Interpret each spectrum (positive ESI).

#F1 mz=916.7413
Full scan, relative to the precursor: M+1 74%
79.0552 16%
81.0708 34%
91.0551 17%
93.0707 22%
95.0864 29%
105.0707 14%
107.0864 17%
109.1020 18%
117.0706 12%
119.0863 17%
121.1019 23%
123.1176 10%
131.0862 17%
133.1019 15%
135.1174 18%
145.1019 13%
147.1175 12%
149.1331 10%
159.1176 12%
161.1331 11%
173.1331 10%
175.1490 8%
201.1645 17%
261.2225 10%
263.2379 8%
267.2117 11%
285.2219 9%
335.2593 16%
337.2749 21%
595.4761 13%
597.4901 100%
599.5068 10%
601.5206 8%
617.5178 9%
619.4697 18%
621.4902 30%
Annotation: triacylglycerol; TG 56:10; C59H94O6; [M+NH4]+. Sum composition; the individual chains are not resolved. RT 912 s. Collision energy 25.
Peaks: 621.4902 = C41H65O4+ | 617.5178 = C39H69O5+ | 599.5068 = C39H67O4+ | 597.4901 = C39H65O4+ | 595.4761 = C39H63O4+ | 337.2749 = C21H37O3+ | 335.2593 = C21H35O3+ | 263.2379 = C18H31O+ | 261.2225 = C18H29O+ | 201.1645 = C15H21+ | 175.1490 = C13H19+ | 173.1331 = C13H17+ | 161.1331 = C12H17+ | 159.1176 = C12H15+ | 149.1331 = C11H17+ | 147.1175 = C11H15+ | 145.1019 = C11H13+ | 135.1174 = C10H15+ | 133.1019 = C10H13+ | 131.0862 = C10H11+ | 123.1176 = C9H15+ | 121.1019 = C9H13+ | 119.0863 = C9H11+ | 117.0706 = C9H9+ | 109.1020 = C8H13+ | 107.0864 = C8H11+ | 105.0707 = C8H9+ | 95.0864 = C7H11+ | 93.0707 = C7H9+ | 91.0551 = C7H7+ | 81.0708 = C6H9+ | 79.0552 = C6H7+

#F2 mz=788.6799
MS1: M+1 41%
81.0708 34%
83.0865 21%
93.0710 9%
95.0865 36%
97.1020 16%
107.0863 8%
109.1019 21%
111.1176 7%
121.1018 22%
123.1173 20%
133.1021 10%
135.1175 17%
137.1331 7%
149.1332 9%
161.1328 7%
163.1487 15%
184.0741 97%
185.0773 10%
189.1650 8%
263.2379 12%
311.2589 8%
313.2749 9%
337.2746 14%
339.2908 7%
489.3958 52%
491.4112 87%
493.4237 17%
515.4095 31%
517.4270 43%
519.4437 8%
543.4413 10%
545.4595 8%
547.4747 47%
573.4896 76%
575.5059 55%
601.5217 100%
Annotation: Level 3: TG 46:4 | C49H86O6 | [M+NH4]+. RT 912 s. Collision energy 25.
Peaks: 601.5217 = C39H69O4+ | 575.5059 = C37H67O4+ | 547.4747 = C35H63O4+ | 545.4595 = C35H61O4+ | 519.4437 = C33H59O4+ | 517.4270 = C33H57O4+ | 489.3958 = C31H53O4+ | 339.2908 = C21H39O3+ | 313.2749 = C19H37O3+ | 263.2379 = C18H31O+ | 189.1650 = C14H21+ | 163.1487 = C12H19+ | 161.1328 = C12H17+ | 149.1332 = C11H17+ | 137.1331 = C10H17+ | 135.1175 = C10H15+ | 133.1021 = C10H13+ | 123.1173 = C9H15+ | 121.1018 = C9H13+ | 111.1176 = C8H15+ | 109.1019 = C8H13+ | 107.0863 = C8H11+ | 97.1020 = C7H13+ | 95.0865 = C7H11+ | 93.0710 = C7H9+ | 83.0865 = C6H11+ | 81.0708 = C6H9+

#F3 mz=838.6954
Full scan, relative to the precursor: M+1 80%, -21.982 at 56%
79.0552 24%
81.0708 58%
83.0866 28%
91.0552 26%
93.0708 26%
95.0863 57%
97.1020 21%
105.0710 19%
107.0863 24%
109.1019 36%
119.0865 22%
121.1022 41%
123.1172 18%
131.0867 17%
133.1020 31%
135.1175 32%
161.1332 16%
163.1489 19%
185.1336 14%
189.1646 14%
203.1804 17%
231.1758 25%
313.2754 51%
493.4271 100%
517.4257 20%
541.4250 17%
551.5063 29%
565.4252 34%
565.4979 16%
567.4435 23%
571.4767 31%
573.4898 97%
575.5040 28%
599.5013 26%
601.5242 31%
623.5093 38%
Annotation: C53H92NO6+; most likely C53H88O6 as [M+NH4]+. No structure assigned. Likely class: Glycerolipids. RT 913 s. Collision energy 25.
Peaks: 623.5093 = C41H67O4+ | 601.5242 = C39H69O4+ | 573.4898 = C37H65O4+ | 571.4767 = C37H63O4+ | 567.4435 = C37H59O4+ | 551.5063 = C35H67O4+ | 493.4271 = C31H57O4+ | 313.2754 = C19H37O3+ | 231.1758 = C16H23O+ | 203.1804 = C15H23+ | 189.1646 = C14H21+ | 185.1336 = C14H17+ | 163.1489 = C12H19+ | 161.1332 = C12H17+ | 135.1175 = C10H15+ | 133.1020 = C10H13+ | 131.0867 = C10H11+ | 123.1172 = C9H15+ | 121.1022 = C9H13+ | 119.0865 = C9H11+ | 109.1019 = C8H13+ | 107.0863 = C8H11+ | 105.0710 = C8H9+ | 97.1020 = C7H13+ | 95.0863 = C7H11+ | 93.0708 = C7H9+ | 91.0552 = C7H7+ | 83.0866 = C6H11+ | 81.0708 = C6H9+ | 79.0552 = C6H7+

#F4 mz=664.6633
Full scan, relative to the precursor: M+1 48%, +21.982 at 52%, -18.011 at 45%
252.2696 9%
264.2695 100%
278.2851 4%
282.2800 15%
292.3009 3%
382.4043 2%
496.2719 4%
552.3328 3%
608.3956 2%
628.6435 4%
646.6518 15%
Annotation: Level 3: Cer 18:1;O2/25:0 | C43H85NO3 | [M+H]+. RT 913 s. Collision energy 25.
Peaks: 628.6435 = C43H82NO+ loss of 2 H2O | 252.2696 = C17H34N+

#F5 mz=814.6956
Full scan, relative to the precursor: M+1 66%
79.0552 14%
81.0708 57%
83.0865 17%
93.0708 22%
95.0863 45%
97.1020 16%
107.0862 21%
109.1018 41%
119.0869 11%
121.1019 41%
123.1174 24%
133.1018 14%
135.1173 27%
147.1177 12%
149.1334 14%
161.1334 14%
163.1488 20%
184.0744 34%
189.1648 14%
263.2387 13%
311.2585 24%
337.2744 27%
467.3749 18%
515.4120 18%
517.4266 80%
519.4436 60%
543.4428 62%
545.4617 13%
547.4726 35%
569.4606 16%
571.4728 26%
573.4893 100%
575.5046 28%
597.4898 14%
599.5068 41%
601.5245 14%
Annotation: triacylglycerol; TG 48:5; C51H88O6; [M+NH4]+. Only the total of carbons and double bonds is known. RT 915 s. Collision energy 25.
Peaks: 601.5245 = C39H69O4+ | 599.5068 = C39H67O4+ | 569.4606 = C37H61O4+ | 545.4617 = C35H61O4+ | 543.4428 = C35H59O4+ | 519.4436 = C33H59O4+ | 515.4120 = C33H55O4+ | 467.3749 = C28H51O5+ | 263.2387 = C18H31O+ | 189.1648 = C14H21+ | 163.1488 = C12H19+ | 161.1334 = C12H17+ | 149.1334 = C11H17+ | 147.1177 = C11H15+ | 135.1173 = C10H15+ | 133.1018 = C10H13+ | 123.1174 = C9H15+ | 121.1019 = C9H13+ | 119.0869 = C9H11+ | 109.1018 = C8H13+ | 107.0862 = C8H11+ | 97.1020 = C7H13+ | 95.0863 = C7H11+ | 93.0708 = C7H9+ | 83.0865 = C6H11+ | 81.0708 = C6H9+ | 79.0552 = C6H7+

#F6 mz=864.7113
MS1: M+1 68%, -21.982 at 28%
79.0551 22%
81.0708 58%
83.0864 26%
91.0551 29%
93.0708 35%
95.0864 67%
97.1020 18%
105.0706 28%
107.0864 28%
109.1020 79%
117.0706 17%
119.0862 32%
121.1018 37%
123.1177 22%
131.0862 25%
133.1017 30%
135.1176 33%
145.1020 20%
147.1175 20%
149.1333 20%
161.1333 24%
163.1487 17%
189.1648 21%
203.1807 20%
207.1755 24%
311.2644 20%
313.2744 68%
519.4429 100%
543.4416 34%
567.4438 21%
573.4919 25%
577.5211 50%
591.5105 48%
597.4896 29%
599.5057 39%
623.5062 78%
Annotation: Ion formula C55H94NO6+; adduct and structure open. Likely class: Glycerolipids. RT 916 s. Collision energy 25.
Peaks: 623.5062 = C41H67O4+ | 599.5057 = C39H67O4+ | 577.5211 = C37H69O4+ | 573.4919 = C37H65O4+ | 567.4438 = C37H59O4+ | 519.4429 = C33H59O4+ | 311.2644 = C22H33N+• | 207.1755 = C14H23O+ | 203.1807 = C15H23+ | 189.1648 = C14H21+ | 163.1487 = C12H19+ | 161.1333 = C12H17+ | 149.1333 = C11H17+ | 147.1175 = C11H15+ | 145.1020 = C11H13+ | 135.1176 = C10H15+ | 133.1017 = C10H13+ | 131.0862 = C10H11+ | 123.1177 = C9H15+ | 121.1018 = C9H13+ | 119.0862 = C9H11+ | 117.0706 = C9H9+ | 109.1020 = C8H13+ | 107.0864 = C8H11+ | 105.0706 = C8H9+ | 97.1020 = C7H13+ | 95.0864 = C7H11+ | 93.0708 = C7H9+ | 91.0551 = C7H7+ | 83.0864 = C6H11+ | 81.0708 = C6H9+ | 79.0551 = C6H7+

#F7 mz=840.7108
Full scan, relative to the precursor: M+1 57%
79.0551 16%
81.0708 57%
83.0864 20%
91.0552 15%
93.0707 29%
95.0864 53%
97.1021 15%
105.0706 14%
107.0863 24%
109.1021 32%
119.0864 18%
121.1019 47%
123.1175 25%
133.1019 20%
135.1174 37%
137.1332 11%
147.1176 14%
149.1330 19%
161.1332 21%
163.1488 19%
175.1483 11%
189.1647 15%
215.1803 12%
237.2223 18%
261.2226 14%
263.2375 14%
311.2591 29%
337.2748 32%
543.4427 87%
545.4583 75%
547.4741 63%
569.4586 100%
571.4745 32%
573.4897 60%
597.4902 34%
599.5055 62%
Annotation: [M+NH4]+ of TG 50:6, C53H90O6 (rule-based lipid annotation). Sum composition; the individual chains are not resolved. RT 919 s. Collision energy 25.
Peaks: 597.4902 = C39H65O4+ | 571.4745 = C37H63O4+ | 569.4586 = C37H61O4+ | 547.4741 = C35H63O4+ | 543.4427 = C35H59O4+ | 261.2226 = C18H29O+ | 237.2223 = C16H29O+ | 215.1803 = C16H23+ | 189.1647 = C14H21+ | 163.1488 = C12H19+ | 161.1332 = C12H17+ | 149.1330 = C11H17+ | 147.1176 = C11H15+ | 137.1332 = C10H17+ | 135.1174 = C10H15+ | 133.1019 = C10H13+ | 123.1175 = C9H15+ | 121.1019 = C9H13+ | 119.0864 = C9H11+ | 109.1021 = C8H13+ | 107.0863 = C8H11+ | 105.0706 = C8H9+ | 97.1021 = C7H13+ | 95.0864 = C7H11+ | 93.0707 = C7H9+ | 91.0552 = C7H7+ | 83.0864 = C6H11+ | 81.0708 = C6H9+ | 79.0551 = C6H7+

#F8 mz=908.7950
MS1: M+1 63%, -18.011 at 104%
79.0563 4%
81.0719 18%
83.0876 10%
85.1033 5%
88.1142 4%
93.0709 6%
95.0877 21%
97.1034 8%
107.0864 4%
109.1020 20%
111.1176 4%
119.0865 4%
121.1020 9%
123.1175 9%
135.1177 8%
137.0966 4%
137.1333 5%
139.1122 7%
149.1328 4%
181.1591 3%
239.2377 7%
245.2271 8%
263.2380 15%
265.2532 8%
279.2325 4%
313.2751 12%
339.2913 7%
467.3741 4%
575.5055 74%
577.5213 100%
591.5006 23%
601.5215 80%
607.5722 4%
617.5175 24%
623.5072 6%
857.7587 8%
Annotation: Best ion formula, uncertain: C55H106NO8+. RT 919 s. Collision energy 25.
Peaks: 591.5006 = C37H67O5+ | 577.5213 = C37H69O4+ | 575.5055 = C37H67O4+ | 339.2913 = C21H39O3+ | 313.2751 = C19H37O3+ | 263.2380 = C18H31O+ | 139.1122 = C9H15O+ | 137.1333 = C10H17+ | 135.1177 = C10H15+ | 123.1175 = C9H15+ | 121.1020 = C9H13+ | 119.0865 = C9H11+ | 111.1176 = C8H15+ | 109.1020 = C8H13+ | 107.0864 = C8H11+ | 93.0709 = C7H9+

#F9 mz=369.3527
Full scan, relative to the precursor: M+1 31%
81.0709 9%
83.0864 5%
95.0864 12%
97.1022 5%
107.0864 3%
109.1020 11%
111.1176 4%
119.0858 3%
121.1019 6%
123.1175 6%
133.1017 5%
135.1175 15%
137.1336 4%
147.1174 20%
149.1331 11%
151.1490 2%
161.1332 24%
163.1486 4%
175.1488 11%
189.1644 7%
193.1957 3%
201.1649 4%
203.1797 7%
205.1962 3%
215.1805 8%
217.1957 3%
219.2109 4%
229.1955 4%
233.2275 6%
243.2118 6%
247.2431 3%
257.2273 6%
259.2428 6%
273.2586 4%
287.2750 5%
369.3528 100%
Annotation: Ion formula C27H45+; adduct and structure open. Likely class: Steroids and steroid derivatives. RT 921 s. Collision energy 25.
Peaks: 369.3528 = C27H45+ precursor | 287.2750 = C21H35+ loss of C6H10 | 257.2273 = C19H29+ | 247.2431 = C18H31+ | 243.2118 = C18H27+ | 233.2275 = C17H29+ | 215.1805 = C16H23+ | 205.1962 = C15H25+ | 201.1649 = C15H21+ | 193.1957 = C14H25+ | 189.1644 = C14H21+ | 175.1488 = C13H19+ | 163.1486 = C12H19+ | 161.1332 = C12H17+ | 151.1490 = C11H19+ | 149.1331 = C11H17+ | 147.1174 = C11H15+ | 137.1336 = C10H17+ | 135.1175 = C10H15+ | 133.1017 = C10H13+ | 123.1175 = C9H15+ | 121.1019 = C9H13+ | 119.0858 = C9H11+ | 111.1176 = C8H15+ | 109.1020 = C8H13+ | 107.0864 = C8H11+ | 97.1022 = C7H13+ | 95.0864 = C7H11+ | 83.0864 = C6H11+ | 81.0709 = C6H9+

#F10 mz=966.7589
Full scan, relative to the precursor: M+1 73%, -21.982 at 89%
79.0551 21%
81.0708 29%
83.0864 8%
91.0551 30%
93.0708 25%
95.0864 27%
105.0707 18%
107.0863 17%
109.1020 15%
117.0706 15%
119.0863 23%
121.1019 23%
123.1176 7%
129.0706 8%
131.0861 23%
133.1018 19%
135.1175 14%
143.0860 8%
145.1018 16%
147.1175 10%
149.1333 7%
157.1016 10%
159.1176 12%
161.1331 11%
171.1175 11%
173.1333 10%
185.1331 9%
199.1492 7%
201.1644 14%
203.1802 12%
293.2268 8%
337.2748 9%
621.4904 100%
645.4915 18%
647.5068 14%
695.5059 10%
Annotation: C63H100NO6+; most likely C63H96O6 as [M+NH4]+. No structure assigned. Likely class: Glycerolipids. RT 921 s. Collision energy 25.
Peaks: 695.5059 = C47H67O4+ | 647.5068 = C43H67O4+ | 645.4915 = C43H65O4+ | 621.4904 = C41H65O4+ | 203.1802 = C15H23+ | 199.1492 = C15H19+ | 185.1331 = C14H17+ | 173.1333 = C13H17+ | 171.1175 = C13H15+ | 161.1331 = C12H17+ | 159.1176 = C12H15+ | 157.1016 = C12H13+ | 149.1333 = C11H17+ | 147.1175 = C11H15+ | 145.1018 = C11H13+ | 143.0860 = C11H11+ | 135.1175 = C10H15+ | 133.1018 = C10H13+ | 131.0861 = C10H11+ | 129.0706 = C10H9+ | 123.1176 = C9H15+ | 121.1019 = C9H13+ | 119.0863 = C9H11+ | 117.0706 = C9H9+ | 109.1020 = C8H13+ | 107.0863 = C8H11+ | 105.0707 = C8H9+ | 95.0864 = C7H11+ | 93.0708 = C7H9+ | 91.0551 = C7H7+ | 83.0864 = C6H11+ | 81.0708 = C6H9+ | 79.0551 = C6H7+

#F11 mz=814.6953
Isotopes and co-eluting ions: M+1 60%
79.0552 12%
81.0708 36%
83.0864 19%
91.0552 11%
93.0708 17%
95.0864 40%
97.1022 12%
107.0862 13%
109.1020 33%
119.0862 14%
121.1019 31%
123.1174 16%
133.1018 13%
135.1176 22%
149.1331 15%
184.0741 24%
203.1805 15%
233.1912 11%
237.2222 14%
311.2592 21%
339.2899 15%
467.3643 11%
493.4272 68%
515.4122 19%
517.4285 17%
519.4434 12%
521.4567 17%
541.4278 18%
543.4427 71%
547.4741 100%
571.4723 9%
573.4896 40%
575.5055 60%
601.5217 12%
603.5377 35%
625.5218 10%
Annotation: Level 3: TG 48:5 | C51H88O6 | [M+NH4]+. RT 921 s. Collision energy 25.
Peaks: 625.5218 = C41H69O4+ | 603.5377 = C39H71O4+ | 601.5217 = C39H69O4+ | 575.5055 = C37H67O4+ | 547.4741 = C35H63O4+ | 541.4278 = C35H57O4+ | 519.4434 = C33H59O4+ | 517.4285 = C33H57O4+ | 515.4122 = C33H55O4+ | 493.4272 = C31H57O4+ | 467.3643 = C27H49NO5+• | 311.2592 = C19H35O3+ | 237.2222 = C16H29O+ | 233.1912 = C16H25O+ | 203.1805 = C15H23+ | 149.1331 = C11H17+ | 135.1176 = C10H15+ | 133.1018 = C10H13+ | 123.1174 = C9H15+ | 121.1019 = C9H13+ | 119.0862 = C9H11+ | 109.1020 = C8H13+ | 107.0862 = C8H11+ | 97.1022 = C7H13+ | 95.0864 = C7H11+ | 93.0708 = C7H9+ | 91.0552 = C7H7+ | 83.0864 = C6H11+ | 81.0708 = C6H9+ | 79.0552 = C6H7+

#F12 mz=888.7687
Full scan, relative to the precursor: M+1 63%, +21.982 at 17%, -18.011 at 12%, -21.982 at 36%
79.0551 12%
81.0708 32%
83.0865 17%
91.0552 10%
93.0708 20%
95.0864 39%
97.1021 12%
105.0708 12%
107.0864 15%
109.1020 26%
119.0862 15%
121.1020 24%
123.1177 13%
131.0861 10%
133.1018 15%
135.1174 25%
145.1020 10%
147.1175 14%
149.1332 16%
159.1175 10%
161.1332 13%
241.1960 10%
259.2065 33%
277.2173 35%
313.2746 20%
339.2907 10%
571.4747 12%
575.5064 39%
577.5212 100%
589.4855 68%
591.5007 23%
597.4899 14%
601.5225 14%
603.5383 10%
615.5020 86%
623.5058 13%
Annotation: C55H102NO7+; most likely C55H98O7 as [M+NH4]+. No structure assigned. Likely class: Glycerolipids. RT 922 s. Collision energy 25.
Peaks: 615.5020 = C39H67O5+ | 603.5383 = C39H71O4+ | 601.5225 = C39H69O4+ | 591.5007 = C37H67O5+ | 589.4855 = C37H65O5+ | 577.5212 = C37H69O4+ | 575.5064 = C37H67O4+ | 571.4747 = C37H63O4+ | 339.2907 = C21H39O3+ | 277.2173 = C18H29O2+ | 241.1960 = C18H25+ | 161.1332 = C12H17+ | 159.1175 = C12H15+ | 149.1332 = C11H17+ | 147.1175 = C11H15+ | 145.1020 = C11H13+ | 135.1174 = C10H15+ | 133.1018 = C10H13+ | 131.0861 = C10H11+ | 123.1177 = C9H15+ | 121.1020 = C9H13+ | 119.0862 = C9H11+ | 109.1020 = C8H13+ | 107.0864 = C8H11+ | 105.0708 = C8H9+ | 97.1021 = C7H13+ | 95.0864 = C7H11+ | 93.0708 = C7H9+ | 91.0552 = C7H7+ | 83.0865 = C6H11+ | 81.0708 = C6H9+ | 79.0551 = C6H7+

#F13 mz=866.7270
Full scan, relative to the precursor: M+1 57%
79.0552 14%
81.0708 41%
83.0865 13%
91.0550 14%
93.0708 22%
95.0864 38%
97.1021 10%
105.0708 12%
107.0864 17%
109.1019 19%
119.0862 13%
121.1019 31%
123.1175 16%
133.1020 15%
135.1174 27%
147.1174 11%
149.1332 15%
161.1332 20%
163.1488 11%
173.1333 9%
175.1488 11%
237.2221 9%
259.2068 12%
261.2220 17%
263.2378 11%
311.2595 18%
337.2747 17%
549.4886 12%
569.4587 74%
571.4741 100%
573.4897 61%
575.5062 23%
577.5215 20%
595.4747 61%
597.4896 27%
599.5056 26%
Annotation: triacylglycerol; TG 52:7; C55H92O6; [M+NH4]+. RT 922 s. Collision energy 25.
Peaks: 599.5056 = C39H67O4+ | 595.4747 = C39H63O4+ | 577.5215 = C37H69O4+ | 575.5062 = C37H67O4+ | 569.4587 = C37H61O4+ | 311.2595 = C19H35O3+ | 259.2068 = C18H27O+ | 175.1488 = C13H19+ | 173.1333 = C13H17+ | 163.1488 = C12H19+ | 161.1332 = C12H17+ | 149.1332 = C11H17+ | 147.1174 = C11H15+ | 135.1174 = C10H15+ | 133.1020 = C10H13+ | 123.1175 = C9H15+ | 121.1019 = C9H13+ | 119.0862 = C9H11+ | 109.1019 = C8H13+ | 107.0864 = C8H11+ | 105.0708 = C8H9+ | 97.1021 = C7H13+ | 95.0864 = C7H11+ | 93.0708 = C7H9+ | 91.0550 = C7H7+ | 83.0865 = C6H11+ | 81.0708 = C6H9+ | 79.0552 = C6H7+

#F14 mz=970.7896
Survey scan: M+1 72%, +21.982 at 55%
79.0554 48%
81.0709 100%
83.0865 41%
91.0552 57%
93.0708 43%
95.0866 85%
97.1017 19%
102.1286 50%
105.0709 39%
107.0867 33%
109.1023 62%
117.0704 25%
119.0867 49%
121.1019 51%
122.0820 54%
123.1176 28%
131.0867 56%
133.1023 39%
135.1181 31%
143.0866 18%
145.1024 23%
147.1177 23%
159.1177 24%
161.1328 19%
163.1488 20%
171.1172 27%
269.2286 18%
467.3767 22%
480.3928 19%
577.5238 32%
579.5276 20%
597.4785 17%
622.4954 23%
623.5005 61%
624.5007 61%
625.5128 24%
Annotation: Ion formula C63H104NO6+; adduct and structure open. Likely class: Glycerolipids. RT 925 s. Collision energy 25.
Peaks: 625.5128 = C40H67NO4+• | 597.4785 = C38H63NO4+• | 577.5238 = C37H69O4+ | 467.3767 = C28H51O5+ | 269.2286 = C20H29+ | 163.1488 = C12H19+ | 161.1328 = C12H17+ | 159.1177 = C12H15+ | 147.1177 = C11H15+ | 145.1024 = C11H13+ | 143.0866 = C11H11+ | 135.1181 = C10H15+ | 133.1023 = C10H13+ | 131.0867 = C10H11+ | 123.1176 = C9H15+ | 121.1019 = C9H13+ | 119.0867 = C9H11+ | 117.0704 = C9H9+ | 109.1023 = C8H13+ | 107.0867 = C8H11+ | 105.0709 = C8H9+ | 97.1017 = C7H13+ | 95.0866 = C7H11+ | 93.0708 = C7H9+ | 91.0552 = C7H7+ | 83.0865 = C6H11+ | 81.0709 = C6H9+ | 79.0554 = C6H7+

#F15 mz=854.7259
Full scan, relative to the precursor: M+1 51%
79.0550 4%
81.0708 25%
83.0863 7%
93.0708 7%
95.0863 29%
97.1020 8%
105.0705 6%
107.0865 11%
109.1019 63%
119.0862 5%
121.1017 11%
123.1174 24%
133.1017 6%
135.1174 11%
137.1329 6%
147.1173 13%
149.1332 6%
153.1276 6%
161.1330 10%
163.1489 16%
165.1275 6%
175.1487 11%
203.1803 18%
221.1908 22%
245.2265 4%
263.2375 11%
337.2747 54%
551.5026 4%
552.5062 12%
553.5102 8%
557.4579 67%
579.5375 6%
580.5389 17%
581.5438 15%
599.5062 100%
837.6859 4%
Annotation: Level 3: TG 51:6 | C54H92O6 | [M+NH4]+. Sum composition; the individual chains are not resolved. RT 926 s. Collision energy 25.
Peaks: 599.5062 = C39H67O4+ | 579.5375 = C37H71O4+ | 221.1908 = C15H25O+ | 203.1803 = C15H23+ | 175.1487 = C13H19+ | 163.1489 = C12H19+ | 161.1330 = C12H17+ | 149.1332 = C11H17+ | 147.1173 = C11H15+ | 137.1329 = C10H17+ | 135.1174 = C10H15+ | 133.1017 = C10H13+ | 123.1174 = C9H15+ | 121.1017 = C9H13+ | 119.0862 = C9H11+ | 109.1019 = C8H13+ | 107.0865 = C8H11+ | 105.0705 = C8H9+ | 97.1020 = C7H13+ | 95.0863 = C7H11+ | 93.0708 = C7H9+ | 83.0863 = C6H11+ | 81.0708 = C6H9+ | 79.0550 = C6H7+

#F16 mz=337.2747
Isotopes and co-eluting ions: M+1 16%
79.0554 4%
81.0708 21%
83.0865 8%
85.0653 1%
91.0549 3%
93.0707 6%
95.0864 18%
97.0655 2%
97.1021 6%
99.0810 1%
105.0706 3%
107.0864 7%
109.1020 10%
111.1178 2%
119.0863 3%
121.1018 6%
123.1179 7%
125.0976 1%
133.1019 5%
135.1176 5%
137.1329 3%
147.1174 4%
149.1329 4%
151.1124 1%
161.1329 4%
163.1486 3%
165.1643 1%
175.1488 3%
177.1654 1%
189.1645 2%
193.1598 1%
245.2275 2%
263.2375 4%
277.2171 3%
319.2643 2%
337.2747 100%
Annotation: Ion formula C21H37O3+; adduct and structure open. May be an in-source fragment. Possibly an in-source product of F15. RT 927 s. Collision energy 25.
Peaks: 337.2747 = C21H37O3+ precursor | 245.2275 = C18H29+ loss of C3H8O3 | 193.1598 = C13H21O+ | 189.1645 = C14H21+ | 177.1654 = C13H21+ | 175.1488 = C13H19+ | 165.1643 = C12H21+ | 163.1486 = C12H19+ | 161.1329 = C12H17+ | 151.1124 = C10H15O+ | 149.1329 = C11H17+ | 147.1174 = C11H15+ | 137.1329 = C10H17+ | 135.1176 = C10H15+ | 133.1019 = C10H13+ | 125.0976 = C8H13O+ | 123.1179 = C9H15+ | 121.1018 = C9H13+ | 119.0863 = C9H11+ | 111.1178 = C8H15+ | 109.1020 = C8H13+ | 107.0864 = C8H11+ | 105.0706 = C8H9+ | 99.0810 = C6H11O+ | 97.1021 = C7H13+ | 97.0655 = C6H9O+ | 95.0864 = C7H11+ | 93.0707 = C7H9+ | 91.0549 = C7H7+ | 85.0653 = C5H9O+ | 83.0865 = C6H11+ | 81.0708 = C6H9+ | 79.0554 = C6H7+

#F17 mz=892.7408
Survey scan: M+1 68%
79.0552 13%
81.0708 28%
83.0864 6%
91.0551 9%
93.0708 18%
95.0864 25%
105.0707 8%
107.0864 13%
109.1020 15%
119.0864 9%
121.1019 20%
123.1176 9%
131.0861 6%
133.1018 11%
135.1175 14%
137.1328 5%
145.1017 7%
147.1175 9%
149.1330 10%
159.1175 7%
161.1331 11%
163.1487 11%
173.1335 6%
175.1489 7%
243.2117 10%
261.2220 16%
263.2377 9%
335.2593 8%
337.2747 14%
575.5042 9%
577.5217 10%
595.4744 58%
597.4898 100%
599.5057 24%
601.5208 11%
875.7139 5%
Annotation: triacylglycerol; TG 54:8; C57H94O6; [M+NH4]+. RT 927 s. Collision energy 25.
Peaks: 599.5057 = C39H67O4+ | 595.4744 = C39H63O4+ | 577.5217 = C37H69O4+ | 335.2593 = C21H35O3+ | 243.2117 = C18H27+ | 175.1489 = C13H19+ | 173.1335 = C13H17+ | 163.1487 = C12H19+ | 161.1331 = C12H17+ | 159.1175 = C12H15+ | 149.1330 = C11H17+ | 147.1175 = C11H15+ | 145.1017 = C11H13+ | 137.1328 = C10H17+ | 135.1175 = C10H15+ | 133.1018 = C10H13+ | 131.0861 = C10H11+ | 123.1176 = C9H15+ | 121.1019 = C9H13+ | 119.0864 = C9H11+ | 109.1020 = C8H13+ | 107.0864 = C8H11+ | 105.0707 = C8H9+ | 95.0864 = C7H11+ | 93.0708 = C7H9+ | 91.0551 = C7H7+ | 83.0864 = C6H11+ | 81.0708 = C6H9+ | 79.0552 = C6H7+

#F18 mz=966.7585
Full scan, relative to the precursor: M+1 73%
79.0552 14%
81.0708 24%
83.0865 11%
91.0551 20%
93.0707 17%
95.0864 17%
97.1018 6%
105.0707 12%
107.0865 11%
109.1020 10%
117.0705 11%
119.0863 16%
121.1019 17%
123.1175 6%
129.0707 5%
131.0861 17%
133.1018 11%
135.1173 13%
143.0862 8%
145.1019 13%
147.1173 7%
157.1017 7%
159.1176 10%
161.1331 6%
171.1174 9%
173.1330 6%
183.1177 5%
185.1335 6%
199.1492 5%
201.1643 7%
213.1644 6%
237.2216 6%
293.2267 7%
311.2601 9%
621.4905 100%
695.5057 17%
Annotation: Lipid: TG 60:13 (C63H96O6, [M+NH4]+). RT 928 s. Collision energy 25.
Peaks: 621.4905 = C41H65O4+ | 311.2601 = C19H35O3+ | 199.1492 = C15H19+ | 185.1335 = C14H17+ | 183.1177 = C14H15+ | 173.1330 = C13H17+ | 171.1174 = C13H15+ | 161.1331 = C12H17+ | 159.1176 = C12H15+ | 157.1017 = C12H13+ | 147.1173 = C11H15+ | 145.1019 = C11H13+ | 143.0862 = C11H11+ | 135.1173 = C10H15+ | 133.1018 = C10H13+ | 131.0861 = C10H11+ | 129.0707 = C10H9+ | 123.1175 = C9H15+ | 121.1019 = C9H13+ | 119.0863 = C9H11+ | 117.0705 = C9H9+ | 109.1020 = C8H13+ | 107.0865 = C8H11+ | 105.0707 = C8H9+ | 97.1018 = C7H13+ | 95.0864 = C7H11+ | 93.0707 = C7H9+ | 91.0551 = C7H7+ | 83.0865 = C6H11+ | 81.0708 = C6H9+ | 79.0552 = C6H7+

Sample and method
Instrument: Thermo Q Exactive Plus Orbitrap
Run type: pooled QC
Method: positive mode, reversed phase C18
Sample: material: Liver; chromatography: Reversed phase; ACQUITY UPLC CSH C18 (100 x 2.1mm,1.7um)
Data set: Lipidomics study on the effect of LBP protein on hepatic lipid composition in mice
